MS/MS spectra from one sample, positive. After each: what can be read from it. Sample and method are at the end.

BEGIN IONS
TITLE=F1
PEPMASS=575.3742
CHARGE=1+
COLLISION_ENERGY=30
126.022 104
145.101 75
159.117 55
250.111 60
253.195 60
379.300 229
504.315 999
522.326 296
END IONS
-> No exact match. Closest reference: trihydroxycholestanoic acid, CC(CCCC(C)C1CCC2C3C(O)CC4CC(O)CCC4(C)C3CC(O)C12C)C(=O)O ([M+NH4]+ 468.3684), shifted by +107.0041 (+C2H5NO2S). Formula C29H51NO7S, [M+NH4]+. The scaffold is a hypothesis. Elutes at 5.7 min.
Peaks: 145.101 C11H13+; 159.117 C12H15+; 253.195 C19H25+; 504.315 C29H46NO4S+ loss of H9NO3; 522.326 C29H48NO5S+ loss of 2 H2O + NH3

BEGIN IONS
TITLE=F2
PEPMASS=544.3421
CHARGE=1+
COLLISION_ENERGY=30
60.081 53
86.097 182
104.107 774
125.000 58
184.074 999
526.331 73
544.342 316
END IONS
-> Lipid: LPC 20:4 (C28H50NO7P, [M+H]+). Elutes at 5.5 min.
Peaks: 60.081 C3H10N+; 86.097 C5H12N+; 104.107 C5H14NO+; 125.000 C2H6O4P+; 184.074 C5H15NO4P+; 526.331 C28H49NO6P+ loss of H2O; 544.342 C28H51NO7P+ precursor

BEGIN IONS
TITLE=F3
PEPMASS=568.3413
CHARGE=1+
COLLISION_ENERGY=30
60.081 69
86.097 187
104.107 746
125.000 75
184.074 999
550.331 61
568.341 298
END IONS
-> [M+H]+ of LPC 22:6, C30H50NO7P (rule-based lipid annotation). Elutes at 5.5 min.
Peaks: 60.081 C3H10N+; 86.097 C5H12N+; 104.107 C5H14NO+; 125.000 C2H6O4P+; 184.074 C5H15NO4P+; 550.331 C30H49NO6P+ loss of H2O; 568.341 C30H51NO7P+ precursor

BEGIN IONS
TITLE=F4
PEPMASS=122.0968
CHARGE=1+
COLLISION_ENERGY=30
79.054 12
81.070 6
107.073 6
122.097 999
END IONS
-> The ion is C8H12N+. Estimated probability 1.00. Elutes at 5.8 min.
Peaks: 79.054 C6H7+ loss of C2H5N; 81.070 C6H9+ loss of C2H3N; 107.073 C7H9N+•; 122.097 C8H12N+ precursor

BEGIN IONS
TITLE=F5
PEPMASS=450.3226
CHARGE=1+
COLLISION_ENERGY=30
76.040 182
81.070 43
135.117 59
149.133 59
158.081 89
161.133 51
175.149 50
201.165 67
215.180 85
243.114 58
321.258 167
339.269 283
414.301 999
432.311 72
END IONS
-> C26H43NO5, seen as [M+H]+. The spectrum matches Glycoursodeoxycholic acid, CC(CCC(=O)NCC(=O)O)C1CCC2C3C(O)CC4CC(O)CCC4(C)C3CCC12C (MSI level 2). Ambiguous: glycodeoxycholic acid (CC(CCC(=O)NCC(=O)O)C1CCC2C3CCC4CC(O)CCC4(C)C3CC(O)C12C) fits too. (Lipids and lipid-like molecules / Steroids and steroid derivatives). Elutes at 5.7 min.
Peaks: 76.040 C2H6NO2+; 81.070 C6H9+; 135.117 C10H15+; 149.133 C11H17+; 158.081 C7H12NO3+; 161.133 C12H17+; 175.149 C13H19+; 201.165 C15H21+; 215.180 C16H23+; 321.258 C24H33+; 339.269 C24H35O+; 414.301 C26H40NO3+ loss of 2 H2O; 432.311 C26H42NO4+ loss of H2O

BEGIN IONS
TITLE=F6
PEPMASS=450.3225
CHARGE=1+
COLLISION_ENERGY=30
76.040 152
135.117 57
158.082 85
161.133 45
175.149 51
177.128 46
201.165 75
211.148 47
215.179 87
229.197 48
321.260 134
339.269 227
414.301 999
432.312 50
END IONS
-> [M+H]+ of C26H43NO5: Glycoursodeoxycholic acid, CC(CCC(=O)NCC(=O)O)C1CCC2C3C(O)CC4CC(O)CCC4(C)C3CCC12C, or an isomer much like it. Class: Steroids and steroid derivatives. Estimated probability 1.00. Elutes at 5.7 min.
Peaks: 76.040 C2H6NO2+; 135.117 C10H15+; 158.082 C7H12NO3+; 161.133 C12H17+; 175.149 C13H19+; 177.128 C12H17O+; 201.165 C15H21+; 211.148 C16H19+; 215.179 C16H23+; 339.269 C24H35O+; 414.301 C26H40NO3+ loss of 2 H2O; 432.312 C26H42NO4+ loss of H2O
Candidates for C26H43NO5 [M+H]+, with the chance of each: glycodeoxycholic acid, CC(CCC(=O)NCC(=O)O)C1CCC2C3CCC4CC(O)CCC4(C)C3CC(O)C12C 30%; Glycoursodeoxycholic acid, CC(CCC(=O)NCC(=O)O)C1CCC2C3C(O)CC4CC(O)CCC4(C)C3CCC12C 11%; not listed 59%

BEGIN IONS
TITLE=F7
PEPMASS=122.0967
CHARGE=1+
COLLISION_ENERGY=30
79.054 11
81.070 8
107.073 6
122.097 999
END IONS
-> The ion is C8H12N+. Estimated probability 1.00. Elutes at 5.7 min.
Peaks: 79.054 C6H7+ loss of C2H5N; 81.070 C6H9+ loss of C2H3N; 107.073 C7H9N+•; 122.097 C8H12N+ precursor

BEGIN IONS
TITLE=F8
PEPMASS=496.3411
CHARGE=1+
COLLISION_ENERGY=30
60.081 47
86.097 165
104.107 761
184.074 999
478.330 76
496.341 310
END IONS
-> Fragments are those of a lysophosphatidylcholine. Mass fits LPC 16:0, C24H50NO7P, as [M+H]+. Elutes at 5.7 min.
Peaks: 60.081 C3H10N+; 86.097 C5H12N+; 104.107 C5H14NO+; 184.074 C5H15NO4P+; 478.330 C24H49NO6P+ loss of H2O; 496.341 C24H51NO7P+ precursor

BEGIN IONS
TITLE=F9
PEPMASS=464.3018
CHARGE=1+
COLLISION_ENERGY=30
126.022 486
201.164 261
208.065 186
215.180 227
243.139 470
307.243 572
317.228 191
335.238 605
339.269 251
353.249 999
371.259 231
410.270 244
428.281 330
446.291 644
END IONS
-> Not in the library, but it fragments like a known compound (CC(CCC(=O)OCCN)C1CCC2C3C(O)CC4CC(O)CCC4(C)C3CC(=O)C12C) offset by +13.9793 = +O -H2. Formula C26H41NO6, [M+H]+. The link is tentative. Elutes at 5.7 min.
Peaks: 243.139 C16H19O2+; 307.243 C23H31+; 317.228 C24H29+; 335.238 C24H31O+; 353.249 C24H33O2+; 371.259 C24H35O3+ loss of C2H7NO3; 410.270 C26H36NO3+ loss of 3 H2O; 428.281 C26H38NO4+ loss of 2 H2O; 446.291 C26H40NO5+ loss of H2O

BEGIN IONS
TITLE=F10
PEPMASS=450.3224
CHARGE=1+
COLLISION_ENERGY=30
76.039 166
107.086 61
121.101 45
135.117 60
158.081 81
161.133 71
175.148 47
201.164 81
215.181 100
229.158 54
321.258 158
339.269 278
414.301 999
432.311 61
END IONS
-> Level 2: Glycoursodeoxycholic acid | C26H43NO5 | [M+H]+ | CC(CCC(=O)NCC(=O)O)C1CCC2C3C(O)CC4CC(O)CCC4(C)C3CCC12C Ambiguous: glycodeoxycholic acid (CC(CCC(=O)NCC(=O)O)C1CCC2C3CCC4CC(O)CCC4(C)C3CC(O)C12C) fits too. (Steroids and steroid derivatives). Elutes at 5.5 min.
Peaks: 76.039 C2H6NO2+; 107.086 C8H11+; 121.101 C9H13+; 135.117 C10H15+; 158.081 C7H12NO3+; 161.133 C12H17+; 175.148 C13H19+; 201.164 C15H21+; 215.181 C16H23+; 229.158 C16H21O+; 321.258 C24H33+; 339.269 C24H35O+; 414.301 C26H40NO3+ loss of 2 H2O; 432.311 C26H42NO4+ loss of H2O

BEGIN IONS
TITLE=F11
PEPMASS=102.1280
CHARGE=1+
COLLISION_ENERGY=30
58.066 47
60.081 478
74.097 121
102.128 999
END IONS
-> The ion is C6H16N+. Class: Organonitrogen compounds. Estimated probability 1.00. Elutes at 5.7 min.
Peaks: 58.066 C3H8N+ loss of C3H8; 60.081 C3H10N+ loss of C3H6; 74.097 C4H12N+ loss of C2H4; 102.128 C6H16N+ precursor

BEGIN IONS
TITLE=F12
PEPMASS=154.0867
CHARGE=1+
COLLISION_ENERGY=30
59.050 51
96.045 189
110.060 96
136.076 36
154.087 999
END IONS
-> The ion is C8H12NO2+. Estimated probability 1.00. Elutes at 5.7 min.
Peaks: 59.050 C3H7O+ loss of C5H5NO; 96.045 C5H6NO+ loss of C3H6O; 110.060 C6H8NO+ loss of C2H4O; 136.076 C8H10NO+ loss of H2O; 154.087 C8H12NO2+ precursor

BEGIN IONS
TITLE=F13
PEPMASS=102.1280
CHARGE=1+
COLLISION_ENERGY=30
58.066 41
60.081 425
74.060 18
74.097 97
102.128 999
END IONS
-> The ion is C6H16N+. Estimated probability 1.00. Elutes at 5.8 min.
Peaks: 58.066 C3H8N+ loss of C3H8; 60.081 C3H10N+ loss of C3H6; 74.097 C4H12N+ loss of C2H4; 102.128 C6H16N+ precursor

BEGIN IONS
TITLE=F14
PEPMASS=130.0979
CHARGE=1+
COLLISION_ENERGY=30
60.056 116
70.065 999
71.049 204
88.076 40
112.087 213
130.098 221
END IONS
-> C5H12N3O+; most likely C5H11N3O as [M+H]+. No structure assigned. Estimated probability 0.88. Elutes at 5.8 min.
Peaks: 70.065 C4H8N+ loss of CH4N2O; 71.049 C4H7O+ loss of CH5N3; 88.076 C4H10NO+ loss of CH2N2; 112.087 C5H10N3+ loss of H2O; 130.098 C5H12N3O+ precursor
Candidates for C5H11N3O [M+H]+, with the chance of each: 4-guanidinobutanal, N=C(N)NCCCC=O 24%; 2-hydroxypyrrolidine-1-carboximidamide, N=C(N)N1CCCC1O 15%; not listed 61%

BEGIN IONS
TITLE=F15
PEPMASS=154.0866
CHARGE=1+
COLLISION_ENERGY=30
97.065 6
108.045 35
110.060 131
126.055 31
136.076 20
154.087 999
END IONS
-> The ion is C8H12NO2+. Estimated probability 1.00. Elutes at 5.6 min.
Peaks: 97.065 C6H9O+ loss of C2H3NO; 108.045 C6H6NO+ loss of C2H6O; 110.060 C6H8NO+ loss of C2H4O; 126.055 C6H8NO2+ loss of C2H4; 136.076 C8H10NO+ loss of H2O; 154.087 C8H12NO2+ precursor

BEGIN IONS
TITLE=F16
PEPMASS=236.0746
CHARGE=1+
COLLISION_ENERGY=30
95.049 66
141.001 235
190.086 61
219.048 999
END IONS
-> Best structure, with high confidence: Diphenylsulfone, O=S(=O)(c1ccccc1)c1ccccc1 (C12H10O2S, [M+NH4]+). Class: Benzene and substituted derivatives. Estimated probability 0.95. Elutes at 5.7 min.
Peaks: 95.049 C6H7O+; 141.001 C6H5O2S+ loss of C6H9N; 190.086 C11H12NO2+ loss of CH2S; 219.048 C12H11O2S+ loss of NH3
Candidates for C12H10O2S [M+NH4]+, with the chance of each: Diphenylsulfone, O=S(=O)(c1ccccc1)c1ccccc1 95%; not listed 5%

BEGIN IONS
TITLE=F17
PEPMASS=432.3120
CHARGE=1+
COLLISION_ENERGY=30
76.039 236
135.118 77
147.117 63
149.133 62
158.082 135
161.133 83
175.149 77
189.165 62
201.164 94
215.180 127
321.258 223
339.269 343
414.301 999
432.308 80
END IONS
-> Glycoursodeoxycholic acid, C26H43NO5, [M+H-H2O]+, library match (level 2). SMILES CC(CCC(=O)NCC(=O)O)C1CCC2C3C(O)CC4CC(O)CCC4(C)C3CCC12C. Elutes at 5.6 min.
Peaks: 76.039 C2H6NO2+; 135.118 C10H15+; 147.117 C11H15+; 149.133 C11H17+; 158.082 C7H12NO3+; 161.133 C12H17+; 175.149 C13H19+; 189.165 C14H21+; 201.164 C15H21+; 215.180 C16H23+; 321.258 C24H33+; 339.269 C24H35O+ loss of C2H7NO3; 414.301 C26H40NO3+ loss of H2O; 432.308 C26H42NO4+ precursor

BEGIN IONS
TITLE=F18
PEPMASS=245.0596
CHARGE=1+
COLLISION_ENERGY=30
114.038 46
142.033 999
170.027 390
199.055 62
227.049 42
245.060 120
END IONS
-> The ion is C9H13N2O4S+. Class: Carboxylic acids and derivatives. Estimated probability 1.00. Elutes at 5.8 min.
Peaks: 114.038 C5H8NS+; 142.033 C6H8NOS+; 170.027 C7H8NO2S+ loss of C2H5NO2; 199.055 C8H11N2O2S+ loss of CH2O2; 227.049 C9H11N2O3S+ loss of H2O; 245.060 C9H13N2O4S+ precursor

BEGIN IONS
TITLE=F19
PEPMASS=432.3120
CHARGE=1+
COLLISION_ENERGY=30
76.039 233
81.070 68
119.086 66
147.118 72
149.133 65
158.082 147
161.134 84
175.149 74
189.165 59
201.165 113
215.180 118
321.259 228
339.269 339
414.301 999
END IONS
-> Level 2: Glycoursodeoxycholic acid | C26H43NO5 | [M+H-H2O]+ | CC12CCC(O)CC1CC(O)C1C2CCC2(C)C(C(C)CCC(=O)NCC(=O)O)CCC12. Compound class: Lipids and lipid-like molecules / Steroids and steroid derivatives. Elutes at 5.7 min.
Peaks: 76.039 C2H6NO2+; 81.070 C6H9+; 119.086 C9H11+; 147.118 C11H15+; 149.133 C11H17+; 158.082 C7H12NO3+; 161.134 C12H17+; 175.149 C13H19+; 201.165 C15H21+; 215.180 C16H23+; 321.259 C24H33+; 339.269 C24H35O+ loss of C2H7NO3; 414.301 C26H40NO3+ loss of H2O

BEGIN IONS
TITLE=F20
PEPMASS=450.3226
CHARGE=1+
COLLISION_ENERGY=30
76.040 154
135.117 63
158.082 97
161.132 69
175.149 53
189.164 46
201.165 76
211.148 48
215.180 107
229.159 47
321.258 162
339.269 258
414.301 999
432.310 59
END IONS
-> Neutral formula C26H43NO5 ([M+H]+); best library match Glycoursodeoxycholic acid, SMILES C(CC(C)C1CCC2C3C(O)CC4CC(O)CCC4(C)C3CCC12C)C(=O)NCC(=O)O. The spectrum does not separate it from glycodeoxycholic acid (CC(CCC(=O)NCC(=O)O)C1CCC2C3CCC4CC(O)CCC4(C)C3CC(O)C12C). (Lipids and lipid-like molecules / Steroids and steroid derivatives). Elutes at 5.6 min.
Peaks: 76.040 C2H6NO2+; 135.117 C10H15+; 158.082 C7H12NO3+; 161.132 C12H17+; 175.149 C13H19+; 189.164 C14H21+; 201.165 C15H21+; 215.180 C16H23+; 229.159 C16H21O+; 321.258 C24H33+; 339.269 C24H35O+; 414.301 C26H40NO3+ loss of 2 H2O

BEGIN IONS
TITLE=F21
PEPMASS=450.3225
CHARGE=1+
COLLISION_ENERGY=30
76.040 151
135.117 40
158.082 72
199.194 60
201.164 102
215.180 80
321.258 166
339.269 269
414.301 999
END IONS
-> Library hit: Glycoursodeoxycholic acid; C26H43NO5; [M+H]+; CC(CCC(=O)NCC(=O)O)C1CCC2C3C(O)CC4CC(O)CCC4(C)C3CCC12C. Ambiguous: glycodeoxycholic acid (CC(CCC(=O)NCC(=O)O)C1CCC2C3CCC4CC(O)CCC4(C)C3CC(O)C12C) fits too. Elutes at 5.9 min.
Peaks: 76.040 C2H6NO2+; 158.082 C7H12NO3+; 201.164 C15H21+; 215.180 C16H23+; 321.258 C24H33+; 339.269 C24H35O+; 414.301 C26H40NO3+ loss of 2 H2O

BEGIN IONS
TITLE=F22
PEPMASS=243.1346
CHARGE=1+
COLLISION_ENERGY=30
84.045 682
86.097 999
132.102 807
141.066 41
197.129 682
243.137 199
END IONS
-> The ion is C11H19N2O4+. Class: Carboxylic acids and derivatives. Estimated probability 1.00. Elutes at 5.8 min.
Peaks: 84.045 C4H6NO+; 86.097 C5H12N+; 132.102 C6H14NO2+; 141.066 C6H9N2O2+; 197.129 C10H17N2O2+ loss of CH2O2; 243.137 C11H19N2O4+ precursor

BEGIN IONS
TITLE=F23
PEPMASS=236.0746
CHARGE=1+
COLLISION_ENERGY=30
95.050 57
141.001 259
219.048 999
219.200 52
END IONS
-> Best structure, with high confidence: Diphenylsulfone, O=S(=O)(c1ccccc1)c1ccccc1 (C12H10O2S, [M+NH4]+). Class: Benzene and substituted derivatives. Estimated probability 0.95. Elutes at 5.8 min.
Peaks: 95.050 C6H7O+; 141.001 C6H5O2S+ loss of C6H9N; 219.048 C12H11O2S+ loss of NH3
Candidates for C12H10O2S [M+NH4]+, with the chance of each: Diphenylsulfone, O=S(=O)(c1ccccc1)c1ccccc1 95%; not listed 5%

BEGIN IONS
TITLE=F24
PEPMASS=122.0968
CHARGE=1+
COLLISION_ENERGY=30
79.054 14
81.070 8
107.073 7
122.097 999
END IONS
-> The ion is C8H12N+. Estimated probability 1.00. Elutes at 5.7 min.
Peaks: 79.054 C6H7+ loss of C2H5N; 81.070 C6H9+ loss of C2H3N; 107.073 C7H9N+•; 122.097 C8H12N+ precursor

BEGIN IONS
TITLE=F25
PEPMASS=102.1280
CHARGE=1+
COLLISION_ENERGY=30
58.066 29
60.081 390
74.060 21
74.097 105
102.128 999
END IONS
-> The ion is C6H16N+. Class: Organonitrogen compounds. Estimated probability 1.00. Elutes at 5.8 min.
Peaks: 58.066 C3H8N+ loss of C3H8; 60.081 C3H10N+ loss of C3H6; 74.097 C4H12N+ loss of C2H4; 102.128 C6H16N+ precursor

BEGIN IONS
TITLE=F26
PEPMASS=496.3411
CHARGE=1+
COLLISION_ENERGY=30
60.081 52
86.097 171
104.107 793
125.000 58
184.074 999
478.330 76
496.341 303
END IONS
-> Level 3: LPC 16:0 | C24H50NO7P | [M+H]+. Branching and the place of the chain on the backbone are not determined. Elutes at 5.6 min.
Peaks: 60.081 C3H10N+; 86.097 C5H12N+; 104.107 C5H14NO+; 125.000 C2H6O4P+; 184.074 C5H15NO4P+; 478.330 C24H49NO6P+ loss of H2O; 496.341 C24H51NO7P+ precursor

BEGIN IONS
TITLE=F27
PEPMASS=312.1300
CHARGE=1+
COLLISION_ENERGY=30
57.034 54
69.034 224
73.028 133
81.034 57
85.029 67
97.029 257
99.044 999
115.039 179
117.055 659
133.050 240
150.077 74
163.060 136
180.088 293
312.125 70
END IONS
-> The ion is C11H22NO9+. Class: Organooxygen compounds. Estimated probability 1.00. Elutes at 5.8 min.
Peaks: 57.034 C3H5O+; 69.034 C4H5O+; 73.028 C3H5O2+; 81.034 C5H5O+; 85.029 C4H5O2+; 97.029 C5H5O2+; 99.044 C5H7O2+; 115.039 C5H7O3+; 117.055 C5H9O3+; 133.050 C5H9O4+; 150.077 C5H12NO4+; 163.060 C6H11O5+

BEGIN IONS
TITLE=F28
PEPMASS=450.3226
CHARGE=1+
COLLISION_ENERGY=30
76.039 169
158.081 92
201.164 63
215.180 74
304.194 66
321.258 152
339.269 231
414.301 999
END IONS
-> [M+H]+, C26H43NO5, CC(CCC(=O)NCC(=O)O)C1CCC2C3C(O)CC4CC(O)CCC4(C)C3CCC12C, Glycoursodeoxycholic acid [level 2] Alternative with the same formula: glycodeoxycholic acid (CC(CCC(=O)NCC(=O)O)C1CCC2C3CCC4CC(O)CCC4(C)C3CC(O)C12C). Elutes at 5.8 min.
Peaks: 76.039 C2H6NO2+; 158.081 C7H12NO3+; 201.164 C15H21+; 215.180 C16H23+; 321.258 C24H33+; 339.269 C24H35O+; 414.301 C26H40NO3+ loss of 2 H2O

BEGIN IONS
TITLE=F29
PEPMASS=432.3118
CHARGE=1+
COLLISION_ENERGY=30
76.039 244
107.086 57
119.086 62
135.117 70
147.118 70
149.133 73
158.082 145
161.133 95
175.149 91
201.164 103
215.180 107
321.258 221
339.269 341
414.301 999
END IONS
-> [M+H-H2O]+, C26H43NO5, CC(CCC(=O)NCC(=O)O)C1CCC2C3C(O)CC4CC(O)CCC4(C)C3CCC12C, Glycoursodeoxycholic acid [level 2]. Elutes at 5.7 min.
Peaks: 76.039 C2H6NO2+; 107.086 C8H11+; 119.086 C9H11+; 135.117 C10H15+; 147.118 C11H15+; 149.133 C11H17+; 158.082 C7H12NO3+; 161.133 C12H17+; 175.149 C13H19+; 201.164 C15H21+; 215.180 C16H23+; 321.258 C24H33+; 339.269 C24H35O+ loss of C2H7NO3; 414.301 C26H40NO3+ loss of H2O

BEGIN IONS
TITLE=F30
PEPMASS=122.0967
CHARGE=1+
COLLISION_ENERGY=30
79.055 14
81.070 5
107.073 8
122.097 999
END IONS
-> The ion is C8H12N+. Estimated probability 1.00. Elutes at 5.6 min.
Peaks: 79.055 C6H7+ loss of C2H5N; 81.070 C6H9+ loss of C2H3N; 107.073 C7H9N+•; 122.097 C8H12N+ precursor

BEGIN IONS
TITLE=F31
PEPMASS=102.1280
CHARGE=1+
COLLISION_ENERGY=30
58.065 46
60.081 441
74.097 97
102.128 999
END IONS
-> The ion is C6H16N+. Class: Organonitrogen compounds. Estimated probability 1.00. Elutes at 5.6 min.
Peaks: 58.065 C3H8N+ loss of C3H8; 60.081 C3H10N+ loss of C3H6; 74.097 C4H12N+ loss of C2H4; 102.128 C6H16N+ precursor

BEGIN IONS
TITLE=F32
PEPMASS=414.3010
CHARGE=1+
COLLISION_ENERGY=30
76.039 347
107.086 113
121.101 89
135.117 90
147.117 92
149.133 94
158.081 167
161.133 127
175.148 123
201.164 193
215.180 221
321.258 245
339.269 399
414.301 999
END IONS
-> The ion is C26H40NO3+. Class: Steroids and steroid derivatives. Estimated probability 1.00. Elutes at 5.7 min.
Peaks: 76.039 C2H6NO2+; 107.086 C8H11+; 121.101 C9H13+; 135.117 C10H15+; 147.117 C11H15+; 149.133 C11H17+; 158.081 C7H12NO3+; 161.133 C12H17+; 175.148 C13H19+; 201.164 C15H21+; 215.180 C16H23+; 321.258 C24H33+ loss of C2H7NO3; 339.269 C24H35O+ loss of C2H5NO2; 414.301 C26H40NO3+ precursor

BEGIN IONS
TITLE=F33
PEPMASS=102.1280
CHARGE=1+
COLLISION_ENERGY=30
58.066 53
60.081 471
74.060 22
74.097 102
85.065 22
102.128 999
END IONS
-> The ion is C6H16N+. Class: Organonitrogen compounds. Estimated probability 1.00. Elutes at 5.6 min.
Peaks: 58.066 C3H8N+ loss of C3H8; 60.081 C3H10N+ loss of C3H6; 74.097 C4H12N+ loss of C2H4; 102.128 C6H16N+ precursor

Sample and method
Sample origin: Homo sapiens
Acquired on: Thermo Q Exactive Plus Orbitrap
Study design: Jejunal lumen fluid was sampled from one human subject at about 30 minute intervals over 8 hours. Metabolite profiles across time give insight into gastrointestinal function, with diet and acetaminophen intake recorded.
Time: time point 15
Material: jejunum lumen supernatant
Method: HILIC, positive mode
Sample metadata: factor: Time point 15
Data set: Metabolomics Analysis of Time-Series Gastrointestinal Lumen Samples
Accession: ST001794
